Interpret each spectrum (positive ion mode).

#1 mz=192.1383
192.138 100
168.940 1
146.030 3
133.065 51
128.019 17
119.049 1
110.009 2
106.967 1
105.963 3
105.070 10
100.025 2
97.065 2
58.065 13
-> Ion formula C12H18NO+; adduct and structure open. It comes off at 0.3 min.
Annotated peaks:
- 58.065 C3H8N+
- 105.070 C8H9+ loss of C4H9NO
- 133.065 C9H9O+ loss of C3H9N
- 192.138 C12H18NO+ (precursor)
Possible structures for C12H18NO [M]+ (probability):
- (4-acetylphenyl)methyl-trimethylazanium, CC(=O)c1ccc(C[N+](C)(C)C)cc1 0.30
- none of these 0.70

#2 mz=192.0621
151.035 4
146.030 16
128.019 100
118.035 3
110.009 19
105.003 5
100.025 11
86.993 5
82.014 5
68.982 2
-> No confident match or formula. It comes off at 0.8 min.

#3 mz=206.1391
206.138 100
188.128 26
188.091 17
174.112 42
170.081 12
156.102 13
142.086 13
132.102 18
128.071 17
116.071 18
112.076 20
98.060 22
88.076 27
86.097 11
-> Ion formula C9H20NO4+; adduct and structure open. It comes off at 0.9 min.
Annotated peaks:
- 86.097 C5H12N+
- 88.076 C4H10NO+
- 98.060 C5H8NO+
- 112.076 C6H10NO+ loss of C3H10O3
- 116.071 C5H10NO2+ loss of C4H10O2
- 128.071 C6H10NO2+ loss of C3H10O2
- 132.102 C6H14NO2+ loss of C3H6O2
- 142.086 C7H12NO2+ loss of C2H8O2
- 156.102 C8H14NO2+ loss of CH6O2
- 174.112 C8H16NO3+ loss of CH4O
- 188.128 C9H18NO3+ loss of H2O
- 206.138 C9H20NO4+ (precursor)

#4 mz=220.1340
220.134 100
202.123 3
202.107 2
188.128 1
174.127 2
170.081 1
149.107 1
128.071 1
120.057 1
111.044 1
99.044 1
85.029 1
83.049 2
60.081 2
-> C13H18NO2+; most likely C13H17NO2 as [M+H]+. No structure assigned. It comes off at 1.0 min.
Annotated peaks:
- 60.081 C3H10N+
- 83.049 C5H7O+
- 85.029 C4H5O2+
- 99.044 C5H7O2+
- 111.044 C6H7O2+
- 120.057 C8H8O+•
- 128.071 C6H10NO2+ loss of C7H8
- 174.127 C12H16N+ loss of CH2O2
- 202.123 C13H16NO+ loss of H2O
- 220.134 C13H18NO2+ (precursor)
Possible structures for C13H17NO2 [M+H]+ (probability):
- Pethidinic acid, CN1CCC(C(=O)O)(c2ccccc2)CC1 0.38
- none of these 0.62

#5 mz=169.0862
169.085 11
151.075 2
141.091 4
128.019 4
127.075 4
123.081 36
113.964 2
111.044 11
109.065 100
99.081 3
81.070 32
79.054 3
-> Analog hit: Vanylglycol | COc1cc(C(O)CO)ccc1O | [M+H-H2O]+ | delta +2.0157 | +H2. Ion formula C9H13O3+. The link is tentative. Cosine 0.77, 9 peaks. It comes off at 1.0 min.
Annotated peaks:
- 79.054 C6H7+ loss of C3H6O3
- 81.070 C6H9+ loss of C3H4O3
- 109.065 C7H9O+ loss of C2H4O2
- 111.044 C6H7O2+ loss of C3H6O
- 127.075 C7H11O2+ loss of C2H2O
- 151.075 C9H11O2+ loss of H2O
- 169.085 C9H13O3+ (precursor)

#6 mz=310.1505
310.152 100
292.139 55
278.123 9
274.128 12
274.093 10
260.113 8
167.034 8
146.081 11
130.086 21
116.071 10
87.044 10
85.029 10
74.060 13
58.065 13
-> Ion formula C12H24NO8+; adduct and structure open. It comes off at 1.1 min.
Annotated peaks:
- 58.065 C3H8N+
- 74.060 C3H8NO+
- 85.029 C4H5O2+
- 87.044 C4H7O2+
- 116.071 C5H10NO2+
- 130.086 C6H12NO2+
- 146.081 C6H12NO3+
- 167.034 C8H7O4+
- 260.113 C11H18NO6+ loss of CH6O2
- 274.128 C12H20NO6+ loss of 2 H2O
- 278.123 C11H20NO7+ loss of CH4O
- 292.139 C12H22NO7+ loss of H2O
- 310.152 C12H24NO8+ (precursor)

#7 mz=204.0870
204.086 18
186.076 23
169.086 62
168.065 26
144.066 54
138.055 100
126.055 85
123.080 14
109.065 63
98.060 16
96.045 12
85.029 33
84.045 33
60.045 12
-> Ion formula C8H14NO5+; adduct and structure open. It comes off at 1.1 min.
Annotated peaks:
- 60.045 C2H6NO+
- 84.045 C4H6NO+
- 85.029 C4H5O2+
- 96.045 C5H6NO+
- 98.060 C5H8NO+
- 109.065 C7H9O+ loss of CH5NO4
- 126.055 C6H8NO2+ loss of C2H6O3
- 138.055 C7H8NO2+ loss of CH6O3
- 144.066 C6H10NO3+ loss of C2H4O2
- 168.065 C8H10NO3+ loss of 2 H2O
- 186.076 C8H12NO4+ loss of H2O
- 204.086 C8H14NO5+ (precursor)

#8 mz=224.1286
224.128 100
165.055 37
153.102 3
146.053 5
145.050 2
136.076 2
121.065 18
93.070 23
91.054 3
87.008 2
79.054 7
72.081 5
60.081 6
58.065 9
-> Ion formula C12H18NO3+; adduct and structure open. It comes off at 1.1 min.
Annotated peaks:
- 58.065 C3H8N+
- 60.081 C3H10N+
- 72.081 C4H10N+
- 79.054 C6H7+
- 87.008 C3H3O3+
- 91.054 C7H7+
- 93.070 C7H9+
- 121.065 C8H9O+
- 136.076 C8H10NO+ loss of C4H8O2
- 165.055 C9H9O3+ loss of C3H9N
- 224.128 C12H18NO3+ (precursor)
Possible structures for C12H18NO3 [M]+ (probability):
- tyrosine betaine, C[N+](C)(C)C(Cc1ccc(O)cc1)C(=O)O 0.10
- C[N+](C)(C)CC(OC(=O)O)c1ccccc1 (in silico) 0.05
- none of these 0.85

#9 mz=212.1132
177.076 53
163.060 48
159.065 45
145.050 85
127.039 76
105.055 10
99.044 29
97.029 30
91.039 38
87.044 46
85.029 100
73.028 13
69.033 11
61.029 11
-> C7H18NO6+; most likely C7H14O6 as [M+NH4]+. No structure assigned. Class: Organooxygen compounds. It comes off at 1.1 min.
Annotated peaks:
- 61.029 C2H5O2+
- 69.033 C4H5O+
- 73.028 C3H5O2+
- 85.029 C4H5O2+
- 87.044 C4H7O2+
- 91.039 C3H7O3+
- 97.029 C5H5O2+
- 99.044 C5H7O2+
- 105.055 C4H9O3+
- 127.039 C6H7O3+ loss of CH11NO3
- 145.050 C6H9O4+ loss of CH9NO2
- 159.065 C7H11O4+ loss of 2 H2O + NH3
- 163.060 C6H11O5+ loss of CH7NO
- 177.076 C7H13O5+ loss of H2O + NH3
Possible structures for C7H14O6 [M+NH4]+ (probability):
- Methyl beta-galactoside, COC1OC(CO)C(O)C(O)C1O 0.48
- 1-(5-hydroxy-4-methoxy-1,3-dioxan-2-yl)ethane-1,2-diol, COC1OC(C(O)CO)OCC1O 0.11
- none of these 0.41

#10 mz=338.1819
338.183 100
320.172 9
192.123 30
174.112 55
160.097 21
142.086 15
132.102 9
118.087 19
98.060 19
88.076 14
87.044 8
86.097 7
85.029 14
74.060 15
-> Ion formula C14H28NO8+; adduct and structure open. It comes off at 1.1 min.
Annotated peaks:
- 74.060 C3H8NO+
- 85.029 C4H5O2+
- 86.097 C5H12N+
- 87.044 C4H7O2+
- 88.076 C4H10NO+
- 98.060 C5H8NO+
- 118.087 C5H12NO2+
- 132.102 C6H14NO2+
- 142.086 C7H12NO2+
- 160.097 C7H14NO3+
- 174.112 C8H16NO3+
- 192.123 C8H18NO4+
- 320.172 C14H26NO7+ loss of H2O
- 338.183 C14H28NO8+ (precursor)

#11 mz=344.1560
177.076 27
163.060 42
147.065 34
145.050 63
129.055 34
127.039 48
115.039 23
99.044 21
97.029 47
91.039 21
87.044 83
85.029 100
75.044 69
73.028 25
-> C12H26NO10+; most likely C12H22O10 as [M+NH4]+. No structure assigned. Class: Organooxygen compounds. It comes off at 1.1 min.
Annotated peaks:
- 73.028 C3H5O2+
- 75.044 C3H7O2+
- 85.029 C4H5O2+
- 87.044 C4H7O2+
- 91.039 C3H7O3+
- 97.029 C5H5O2+
- 99.044 C5H7O2+
- 115.039 C5H7O3+
- 127.039 C6H7O3+
- 129.055 C6H9O3+
- 145.050 C6H9O4+
- 147.065 C6H11O4+
- 163.060 C6H11O5+
- 177.076 C7H13O5+

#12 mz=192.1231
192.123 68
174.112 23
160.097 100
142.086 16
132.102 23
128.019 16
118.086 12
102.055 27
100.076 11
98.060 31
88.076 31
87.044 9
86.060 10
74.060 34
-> Ion formula C8H18NO4+; adduct and structure open. It comes off at 1.1 min.
Annotated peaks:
- 74.060 C3H8NO+
- 86.060 C4H8NO+
- 87.044 C4H7O2+
- 88.076 C4H10NO+
- 98.060 C5H8NO+ loss of C3H10O3
- 100.076 C5H10NO+ loss of C3H8O3
- 102.055 C4H8NO2+ loss of C4H10O2
- 118.086 C5H12NO2+ loss of C3H6O2
- 132.102 C6H14NO2+ loss of C2H4O2
- 142.086 C7H12NO2+ loss of CH6O2
- 160.097 C7H14NO3+ loss of CH4O
- 174.112 C8H16NO3+ loss of H2O
- 192.123 C8H18NO4+ (precursor)

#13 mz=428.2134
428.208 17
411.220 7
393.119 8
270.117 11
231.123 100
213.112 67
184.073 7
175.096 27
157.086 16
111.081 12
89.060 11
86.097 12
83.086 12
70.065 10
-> C17H34NO11+; most likely C17H30O11 as [M+NH4]+. No structure assigned. It comes off at 1.2 min.
Annotated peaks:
- 83.086 C6H11+
- 89.060 C4H9O2+
- 111.081 C7H11O+
- 157.086 C8H13O3+
- 175.096 C8H15O4+
- 213.112 C11H17O4+
- 231.123 C11H19O5+

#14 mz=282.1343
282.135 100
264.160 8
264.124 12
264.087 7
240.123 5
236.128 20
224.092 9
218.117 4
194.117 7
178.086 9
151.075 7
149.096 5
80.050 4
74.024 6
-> C14H20NO5+; most likely C14H19NO5 as [M+H]+. No structure assigned. It comes off at 1.2 min.
Annotated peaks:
- 74.024 C2H4NO2+
- 80.050 C5H6N+
- 149.096 C10H13O+
- 151.075 C9H11O2+
- 178.086 C10H12NO2+
- 194.117 C11H16NO2+ loss of C3H4O3
- 218.117 C13H16NO2+ loss of CH2O2 + H2O
- 224.092 C11H14NO4+ loss of C3H6O
- 236.128 C13H18NO3+ loss of CH2O2
- 240.123 C12H18NO4+ loss of C2H2O
- 264.124 C14H18NO4+ loss of H2O
- 282.135 C14H20NO5+ (precursor)

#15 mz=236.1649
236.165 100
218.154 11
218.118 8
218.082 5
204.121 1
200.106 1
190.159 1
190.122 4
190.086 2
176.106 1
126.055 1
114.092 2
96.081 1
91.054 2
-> Ion formula C14H22NO2+; adduct and structure open. It comes off at 1.2 min.
Annotated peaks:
- 91.054 C7H7+
- 96.081 C6H10N+
- 114.092 C6H12NO+
- 126.055 C6H8NO2+
- 190.122 C12H16NO+ loss of C2H6O
- 190.159 C13H20N+ loss of CH2O2
- 218.154 C14H20NO+ loss of H2O
- 236.165 C14H22NO2+ (precursor)

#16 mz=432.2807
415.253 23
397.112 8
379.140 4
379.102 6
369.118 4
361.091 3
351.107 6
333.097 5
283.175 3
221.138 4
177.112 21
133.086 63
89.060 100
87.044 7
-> Nonaethylene glycol, OCCOCCOCCOCCOCCOCCOCCOCCOCCO or a close isomer (C18H38O10, [M+NH4]+). Class: Organooxygen compounds. It comes off at 1.3 min.
Annotated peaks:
- 87.044 C4H7O2+
- 89.060 C4H9O2+
- 133.086 C6H13O3+
- 177.112 C8H17O4+
- 415.253 C18H39O10+ loss of NH3
Possible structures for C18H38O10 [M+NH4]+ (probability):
- Nonaethylene glycol, OCCOCCOCCOCCOCCOCCOCCOCCOCCO 0.43
- none of these 0.57

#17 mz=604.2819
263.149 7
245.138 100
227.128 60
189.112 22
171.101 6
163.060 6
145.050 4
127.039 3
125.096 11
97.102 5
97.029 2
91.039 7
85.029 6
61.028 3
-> C24H46NO16+; most likely C24H42O16 as [M+NH4]+. No structure assigned. It comes off at 1.3 min.
Annotated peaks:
- 85.029 C4H5O2+
- 91.039 C3H7O3+
- 97.102 C7H13+
- 125.096 C8H13O+
- 163.060 C6H11O5+
- 171.101 C9H15O3+
- 189.112 C9H17O4+
- 227.128 C12H19O4+
- 245.138 C12H21O5+
- 263.149 C12H23O6+

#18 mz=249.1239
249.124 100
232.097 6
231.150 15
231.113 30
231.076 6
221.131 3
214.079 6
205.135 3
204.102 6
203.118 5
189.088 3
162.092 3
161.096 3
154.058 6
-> Ion formula C13H17N2O3+; adduct and structure open. It comes off at 1.3 min.
Annotated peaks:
- 161.096 C11H13O+ loss of C2H4N2O2
- 162.092 C10H12NO+ loss of C3H5NO2
- 203.118 C12H15N2O+ loss of CH2O2
- 204.102 C12H14NO2+ loss of CH3NO
- 231.113 C13H15N2O2+ loss of H2O
- 232.097 C13H14NO3+ loss of NH3
- 249.124 C13H17N2O3+ (precursor)

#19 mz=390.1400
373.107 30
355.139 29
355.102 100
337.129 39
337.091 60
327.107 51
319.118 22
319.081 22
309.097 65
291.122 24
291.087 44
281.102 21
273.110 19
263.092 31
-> C16H24NO10+; most likely C16H20O10 as [M+NH4]+. No structure assigned. It comes off at 1.4 min.
Annotated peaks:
- 263.092 C14H15O5+
- 281.102 C14H17O6+
- 291.087 C15H15O6+ loss of CH9NO4
- 309.097 C15H17O7+ loss of CH7NO3
- 319.081 C16H15O7+ loss of H9NO3
- 327.107 C15H19O8+ loss of CH5NO2
- 337.091 C16H17O8+ loss of 2 H2O + NH3
- 355.102 C16H19O9+ loss of H2O + NH3

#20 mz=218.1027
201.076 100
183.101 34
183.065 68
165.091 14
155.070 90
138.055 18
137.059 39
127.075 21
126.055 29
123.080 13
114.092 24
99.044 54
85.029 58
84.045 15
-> Ion formula C9H16NO5+; adduct and structure open. It comes off at 1.4 min.
Annotated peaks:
- 85.029 C4H5O2+
- 99.044 C5H7O2+
- 127.075 C7H11O2+ loss of C2H5NO3
- 137.059 C8H9O2+ loss of CH7NO3
- 155.070 C8H11O3+ loss of CH5NO2
- 183.065 C9H11O4+ loss of H2O + NH3
- 201.076 C9H13O5+ loss of NH3

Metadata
Source given for the study: environmental samples
Acquired on: Q Exactive
Sample: material: surface seawater dissolved organic matter; setting: pier surface seawater; method: positive mode, MS2 DDA, Q Exactive; extract: solid phase extraction (PPL)
Dataset: DOM Inter-Lab LC-MS/MS study - SIO DOM sample
